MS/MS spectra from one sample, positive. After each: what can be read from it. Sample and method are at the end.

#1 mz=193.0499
Tall (over 30%): 193.0498 [precursor]
Medium (5 to 30%): 165.0549 [C9H9O3+ (CO lost)]
Short (up to 5%): 81.0701	83.0494	91.0542	109.0648 [C7H9O+ (C3O3 lost)]	111.0556	119.0856	121.0649 [C8H9O+ (C2O3 lost)]	122.0683	133.1014	137.0348	137.0599 [C8H9O2+ (C2O2 lost)]	147.1167	151.0503	165.0913	175.0870	175.1118
Annotation: Composition C10H9O4+; not identified further. Confidence 0.99. It comes off at 242 s.

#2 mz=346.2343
Tall (over 30%): 173.1287 [C8H17N2O2+]
Medium (5 to 30%): 72.0811 [C4H10N+]	74.0604 [C3H8NO+]	86.0966 [C5H12N+]	101.0711 [C4H9N2O+]	128.1071 [C7H14NO+]	146.1177 [C7H16NO2+]	201.1235 [C9H17N2O3+]
Short (up to 5%): 129.1023 [C6H13N2O+]	187.1442	215.1393
Annotation: Ion C16H32N3O5+, likely [M+H]+ of C16H31N3O5; structure open. Confidence 0.95. It comes off at 244 s.

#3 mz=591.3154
Tall (over 30%): 70.0655 [C4H8N+]	115.0868 [C5H11N2O+]	226.1190 [C10H16N3O3+]	407.1933 [C19H27N4O6+]
Medium (5 to 30%): 86.0965 [C5H12N+]	157.1337 [C8H17N2O+]	198.1239 [C9H16N3O2+]	247.1081 [C13H15N2O3+]	292.1295 [C14H18N3O4+]	293.1128 [C14H17N2O5+]	310.1408 [C14H20N3O5+]	390.1661 [C19H24N3O6+]
Short (up to 5%): 101.0711	182.0814 [C9H12NO3+]
Annotation: Ion C28H43N6O8+, likely [M+H]+ of C28H42N6O8; structure open. Confidence 1.00. It comes off at 245 s.
Ranked candidates for C28H42N6O8 [M+H]+: CCC(C)C(NC(=O)C(C)N)C(=O)N1CCCC1C(=O)NC(CCC(N)=O)C(=O)NC(Cc1ccc(O)cc1)C(=O)O (in silico): 0.09; CC(C)CC(NC(=O)C(C)N)C(=O)N1CCCC1C(=O)NC(CCC(N)=O)C(=O)NC(Cc1ccc(O)cc1)C(=O)O (in silico): 0.03; something else: 0.88

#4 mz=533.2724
Tall (over 30%): 86.0966 [C5H12N+]	131.1180 [C6H15N2O+]	242.1501 [C11H20N3O3+]
Medium (5 to 30%): 188.0707 [C11H10NO2+]	205.0973 [C11H13N2O2+]	208.0970 [C11H14NO3+]	225.1236 [C11H17N2O3+]	292.1295 [C14H18N3O4+]	329.1820 [C14H25N4O5+]
Short (up to 5%): 159.0919 [C10H11N2+]	245.0928	274.1182
Annotation: Ion C25H37N6O7+, likely [M+H]+ of C25H36N6O7; structure open. Confidence 0.99. It comes off at 245 s.
Ranked candidates for C25H36N6O7 [M+H]+: CC(C)CC(N)C(=O)NC(CCC(N)=O)C(=O)NC(CO)C(=O)NC(Cc1c[nH]c2ccccc12)C(=O)O (in silico): 0.13; something else: 0.87

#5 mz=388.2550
Tall (over 30%): 89.0598 [C4H9O2+ from *CCOCCO]	133.0860 [C6H13O3+ from *CCOCCOCCO]
Medium (5 to 30%): 177.1123 [C8H17O4+ from *CCOCCOCCOCCO]	371.2281 [C16H35O9+ (NH3 lost)]
Short (up to 5%): 87.0442 [C4H7O2+]
Annotation: [M+NH4]+ of C16H34O9: Octaethylene glycol, OCCOCCOCCOCCOCCOCCOCCOCCO. Class: Organooxygen compounds. Confidence 0.91. It comes off at 245 s.
Ranked candidates for C16H34O9 [M+NH4]+: Octaethylene glycol, OCCOCCOCCOCCOCCOCCOCCOCCO: 0.91; something else: 0.09

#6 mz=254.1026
Tall (over 30%): 81.0337 [C5H5O+]	188.0707 [C11H10NO2+ (CH6O3 lost)]	206.0814 [C11H12NO3+ (CH4O2 lost)]	218.0814 [C12H12NO3+ (2 H2O lost)]
Medium (5 to 30%): 94.0652 [C6H8N+]	108.0445 [C6H6NO+]	134.0601 [C8H8NO+]	136.0758 [C8H10NO+]	138.0551 [C7H8NO2+]	144.0809 [C10H10N+]	148.0758 [C9H10NO+]	160.0759 [C10H10NO+ (C2H6O4 lost)]	162.0551 [C9H8NO2+ (C3H8O3 lost)]	162.0914 [C10H12NO+ (C2H4O4 lost)]	164.0708 [C9H10NO2+ (C3H6O3 lost)]	172.0758 [C11H10NO+ (CH6O4 lost)]	190.0863 [C11H12NO2+ (CH2O2 + H2O lost)]	200.0707 [C12H10NO2+ (3 H2O lost)]	208.0969 [C11H14NO3+ (CH2O2 lost)]	236.0919 [C12H14NO4+ (H2O lost)]	254.1025 [precursor]
Short (up to 5%): 61.0289 [C2H5O2+]	80.0497	97.0285 [C5H5O2+]	122.0601 [C7H8NO+]	146.0601 [C9H8NO+]	176.0708 [C10H10NO2+ (C2H6O3 lost)]	178.0864 [C10H12NO2+ (C2H4O3 lost)]
Annotation: Ion C12H16NO5+, likely [M+H]+ of C12H15NO5; structure open. Confidence 0.71. It comes off at 246 s.
Ranked candidates for C12H15NO5 [M+H]+: O=Cc1ccc2n1CC1(CC(O)C(CO)O1)OC2: 0.27; O=Cc1ccc2n1CC1(CC(O)C(O)CO1)OC2: 0.15; O=Cc1ccc2n1CC1(CC2)OC(O)C(CO)O1: 0.05; something else: 0.53

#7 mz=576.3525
Tall (over 30%): 70.0655 [C4H8N+]	110.0714 [C5H8N3+]	116.0707 [C5H10NO2+]	178.1342 [C10H16N3+]	183.1494 [C10H19N2O+]	211.1444 [C11H19N2O2+]	223.1557 [C11H19N4O+]	251.1506 [C12H19N4O2+]	326.2082
Medium (5 to 30%): 86.0965 [C5H12N+]	138.0665 [C6H8N3O+]	206.1298 [C11H16N3O+]	229.1545 [C11H21N2O3+]	461.2869 [C23H37N6O4+]	576.3539 [precursor]
Short (up to 5%): 166.0614 [C7H8N3O2+]
Annotation: Ion C28H46N7O6+, likely [M+H]+ of C28H45N7O6; structure open. Class: Polypeptides. Confidence 1.00. It comes off at 246 s.
Ranked candidates for C28H45N7O6 [M+H]+: CC(C)CC(NC(=O)C1CCCN1C(=O)C(CC(C)C)NC(=O)C(N)Cc1cnc[nH]1)C(=O)N1CCCC1C(=O)O: 0.30; CC(C)CC(N)C(=O)NC(Cc1cnc[nH]1)C(=O)N1CCCC1C(=O)NC(CC(C)C)C(=O)N1CCCC1C(=O)O (in silico): 0.04; something else: 0.66

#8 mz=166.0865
Tall (over 30%): 130.0653 [C9H8N+ (2 H2O lost)]	148.0758 [C9H10NO+ (H2O lost)]
Medium (5 to 30%): 106.0653 [C7H8N+ (C2H4O2 lost)]	120.0809 [C8H10N+ (CH2O2 lost)]
Short (up to 5%): 94.0652 [C6H8N+ (C3H4O2 lost)]
Annotation: Ion C9H12NO2+, likely [M+H]+ of C9H11NO2; structure open. Confidence 0.98. It comes off at 247 s.
Ranked candidates for C9H11NO2 [M+H]+: 2-(Ethylamino)benzoic acid, CCNc1ccccc1C(=O)O: 0.37; 2-(Dimethylamino)benzoic acid, CN(C)c1ccccc1C(=O)O: 0.06; something else: 0.57

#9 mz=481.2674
Tall (over 30%): 70.0655 [C4H8N+]	72.0812 [C4H10N+]	86.0966 [C5H12N+]	173.1287 [C8H17N2O2+]	201.1238 [C9H17N2O3+]
Medium (5 to 30%): 84.0445 [C4H6NO+]	84.0810 [C5H10N+]	102.0546 [C4H8NO2+]	110.0715 [C5H8N3+]	120.0806 [C8H10N+]	129.1024 [C6H13N2O+]	136.0760 [C8H10NO+]	165.1113	168.0709	180.1021 [C10H14NO2+]	182.0817 [C9H12NO3+]	184.8766	189.1235 [C8H17N2O3+]	263.1029 [C13H15N2O4+]	265.1179 [C13H17N2O4+]	281.1510 [C14H21N2O4+]	300.1921 [C14H26N3O4+]	397.1943	445.2152	474.5048
Short (up to 5%): 84.9326	110.9197
Annotation: Ion C23H37N4O7+, likely [M+H]+ of C23H36N4O7; structure open. Confidence 0.93. It comes off at 247 s.
Ranked candidates for C23H36N4O7 [M+H]+: CC(C)CC(NC(=O)C(N)CO)C(=O)NC(C(=O)NC(Cc1ccc(O)cc1)C(=O)O)C(C)C (in silico): 0.15; CCC(C)C(NC(=O)C(N)CO)C(=O)NC(C(=O)NC(Cc1ccc(O)cc1)C(=O)O)C(C)C (in silico): 0.04; something else: 0.81

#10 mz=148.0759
Tall (over 30%): 130.0653 [C9H8N+ (H2O lost)]	148.0758 [precursor]
Medium (5 to 30%): 55.0184 [C3H3O+ (C6H7N lost)]	106.0652 [C7H8N+ (C2H2O lost)]	120.0809 [C8H10N+ (CO lost)]
Annotation: Composition C9H10NO+; not identified further. Confidence 1.00. It comes off at 247 s.

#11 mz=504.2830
Tall (over 30%): 84.0446 [C4H6NO+]	101.0710 [C4H9N2O+]	120.0809 [C8H10N+]	226.1188 [C10H16N3O3+]	227.1029 [C10H15N2O4+]	233.1651 [C14H21N2O+]
Medium (5 to 30%): 70.0654 [C4H8N+]	86.0966 [C5H12N+]	116.0707 [C5H10NO2+]	242.1489	244.1295 [C10H18N3O4+]	261.1604 [C15H21N2O2+]	389.2172 [C20H29N4O4+]
Short (up to 5%): 83.0605	130.0865	209.0921	263.1757
Annotation: Ion C25H38N5O6+, likely [M+H]+ of C25H37N5O6; structure open. Confidence 1.00. It comes off at 247 s.
Ranked candidates for C25H37N5O6 [M+H]+: CC(C)CC(NC(=O)C(N)Cc1ccccc1)C(=O)NC(CCC(N)=O)C(=O)N1CCCC1C(=O)O (in silico): 0.19; something else: 0.81

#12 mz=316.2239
Tall (over 30%): 72.0812 [C4H10N+]	86.0966 [C5H12N+]	143.1181 [C7H15N2O+]	146.1177 [C7H16NO2+]	171.1130 [C8H15N2O2+]
Medium (5 to 30%): 157.1315	217.1550 [C10H21N2O3+ (C5H9NO lost)]
Short (up to 5%): 70.0654	185.1283
Annotation: Ion C15H30N3O4+, likely [M+H]+ of C15H29N3O4; structure open. Confidence 0.94. It comes off at 247 s.

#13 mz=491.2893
Tall (over 30%): 70.0655 [C4H8N+]	279.1343 [C14H19N2O4+]
Medium (5 to 30%): 72.0811 [C4H10N+]	86.0966 [C5H12N+]	185.1650 [C10H21N2O+]	227.1028 [C10H15N2O4+]
Short (up to 5%): 199.1079 [C9H15N2O3+]
Annotation: Ion C25H39N4O6+, likely [M+H]+ of C25H38N4O6; structure open. Confidence 0.99. It comes off at 248 s.
Ranked candidates for C25H38N4O6 [M+H]+: CCC(C)C(N)C(=O)NC(C(=O)N1CCCC1C(=O)NC(Cc1ccc(O)cc1)C(=O)O)C(C)C (in silico): 0.08; CCC(C)C(NC(=O)C(N)C(C)C)C(=O)N1CCCC1C(=O)NC(Cc1ccc(O)cc1)C(=O)O (in silico): 0.03; something else: 0.89

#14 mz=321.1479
Tall (over 30%): 114.0914 [C6H12NO+]	191.0850 [C7H15N2O2S+]
Medium (5 to 30%): 114.0551 [C5H8NO2+]	120.0478 [C4H10NOS+]	149.0744 [C5H13N2OS+]	303.1376 [C13H23N2O4S+ (H2O lost)]
Short (up to 5%): 70.0655 [C4H8N+]	96.0808	103.0213 [C4H7OS+]	180.1020
Annotation: Ion C13H25N2O5S+, likely [M+H]+ of C13H24N2O5S; structure open. Confidence 0.80. It comes off at 248 s.

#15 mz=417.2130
Tall (over 30%): 70.0655 [C4H8N+]	120.0809 [C8H10N+]	127.0867 [C6H11N2O+]	155.0816 [C7H11N2O2+]	302.1504 [C16H20N3O3+]
Medium (5 to 30%): 86.0965 [C5H12N+]	116.0707 [C5H10NO2+]	136.0757 [C8H10NO+]	263.1391 [C14H19N2O3+]	274.1557 [C15H20N3O2+]	417.2154 [precursor]
Short (up to 5%): 72.0812	74.0967	84.0809	89.0601	110.0713	132.1019 [C6H14NO2+]	133.0863	143.1184
Annotation: Ion C21H29N4O5+, likely [M+H]+ of C21H28N4O5; structure open. Confidence 0.99. It comes off at 248 s.
Ranked candidates for C21H28N4O5 [M+H]+: NCC(=O)N1CCCC1C(=O)NC(Cc1ccccc1)C(=O)N1CCCC1C(=O)O (in silico): 0.21; something else: 0.79

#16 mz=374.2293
Tall (over 30%): 86.0966 [C5H12N+]	146.1177 [C7H16NO2+]	183.1130 [C9H15N2O2+]	201.1235 [C9H17N2O3+]
Medium (5 to 30%): 72.0811 [C4H10N+]	84.0446 [C4H6NO+]	102.0550 [C4H8NO2+]	138.0914 [C8H12NO+]	156.1021 [C8H14NO2+]	211.1080 [C10H15N2O3+]	229.1186 [C10H17N2O4+]
Short (up to 5%): 155.1181	215.1392	243.1339
Annotation: Ion C17H32N3O6+, likely [M+H]+ of C17H31N3O6; structure open. Confidence 1.00. It comes off at 249 s.

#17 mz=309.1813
Tall (over 30%): 136.0759 [C8H10NO+]
Medium (5 to 30%): 86.0966 [C5H12N+]	146.1177 [C7H16NO2+]	309.1812 [precursor]
Short (up to 5%): 91.0544 [C7H7+]	119.0493 [C8H7O+]	147.0442 [C9H7O2+]
Annotation: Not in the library, but it fragments like H-Tyr-Leu-OH (CC(C)CC(NC(=O)C(N)Cc1ccc(O)cc1)C(=O)O) offset by +14.0157 = +CH2. That gives C16H24N2O4 ([M+H]+). Reads as one more CH2 (methylated form or homolog). Treat the relationship as a lead only. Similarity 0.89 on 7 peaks. It comes off at 250 s.

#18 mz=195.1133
Tall (over 30%): 149.1075 [C9H13N2+ (CH2O2 lost)]	177.1025 [C10H13N2O+ (H2O lost)]	195.1131 [precursor]
Medium (5 to 30%): 67.0547 [C5H7+]	79.0546 [C6H7+]	81.0701 [C6H9+]	91.0542 [C7H7+]	93.0700 [C7H9+]	95.0856 [C7H11+]	107.0857 [C8H11+ (C2H4N2O2 lost)]	121.1013 [C9H13+ (CH2N2O2 lost)]	123.0918 [C7H11N2+ (C3H4O2 lost)]	133.1013	135.1170	149.1324	177.1254
Short (up to 5%): 69.0702	83.0858	117.0701 [C9H9+ (CH6N2O2 lost)]	131.0856	135.0809	159.1172
Annotation: Composition C10H15N2O2+; not identified further. Confidence 0.97. It comes off at 250 s.

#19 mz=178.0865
Tall (over 30%): 160.0758 [C10H10NO+ (H2O lost)]
Medium (5 to 30%): 132.0445 [C8H6NO+ (C2H6O lost)]	132.0808 [C9H10N+ (CH2O2 lost)]	178.0863 [precursor]
Short (up to 5%): 118.0651 [C8H8N+ (C2H4O2 lost)]
Annotation: Ion C10H12NO2+, likely [M+H]+ of C10H11NO2; structure open. Confidence 0.90. It comes off at 250 s.
Ranked candidates for C10H11NO2 [M+H]+: 3-(2-hydroxyethyl)-1,3-dihydroindol-2-one, O=C1Nc2ccccc2C1CCO: 0.09; 3-hydroxy-1,3,4,5-tetrahydro-1-benzazepin-2-one, O=C1Nc2ccccc2CCC1O: 0.08; 3a-Hydroxyfuroindoline, OC12CCOC1Nc1ccccc12: 0.04; CC1c2ccccc2NC(=O)C1O (in silico): 0.03; something else: 0.76

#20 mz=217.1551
Tall (over 30%): 60.0449 [C2H6NO+]	85.0399 [C3H5N2O+]	142.1229 [C8H16NO+ (C2H5NO2 lost)]	217.1551 [precursor]
Medium (5 to 30%): 55.0548 [C4H7+]	61.0401	71.0860 [C5H11+]	74.0604 [C3H8NO+]	79.0546 [C6H7+]	87.0555 [C3H7N2O+]	97.1013 [C7H13+]	99.0806 [C6H11O+]	103.0503 [C3H7N2O2+]	107.0857 [C8H11+]	114.1279 [C7H16N+]	124.1123 [C8H14N+ (C2H7NO3 lost)]	125.0962 [C8H13O+ (C2H8N2O2 lost)]	157.1226 [C9H17O2+ (CH4N2O lost)]	168.1023 [C9H14NO2+ (CH7NO lost)]	185.1288 [C9H17N2O2+ (CH4O lost)]
Short (up to 5%): 69.0704 [C5H9+]	81.0702 [C6H9+]	83.0494 [C5H7O+]	83.0857 [C6H11+]	117.0658	123.0557	129.1278	206.0659
Annotation: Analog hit: prima-1 | O=C1C2CCN(CC2)C1(CO)CO | [M+NH4]+ | delta +14.0157 | +CH2. That gives C10H17NO3 ([M+NH4]+). Suggests one more CH2 (methylated form or homolog). Treat the relationship as a lead only. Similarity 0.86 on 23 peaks. It comes off at 251 s.

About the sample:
Mass spectrometer: Q Exactive
Sample metadata: material: Burger; method: reverse phase C18, positive ESI, Q Exactive; extract: methanol-water 1:1
Title: Burger ingredients common human diet
Tags: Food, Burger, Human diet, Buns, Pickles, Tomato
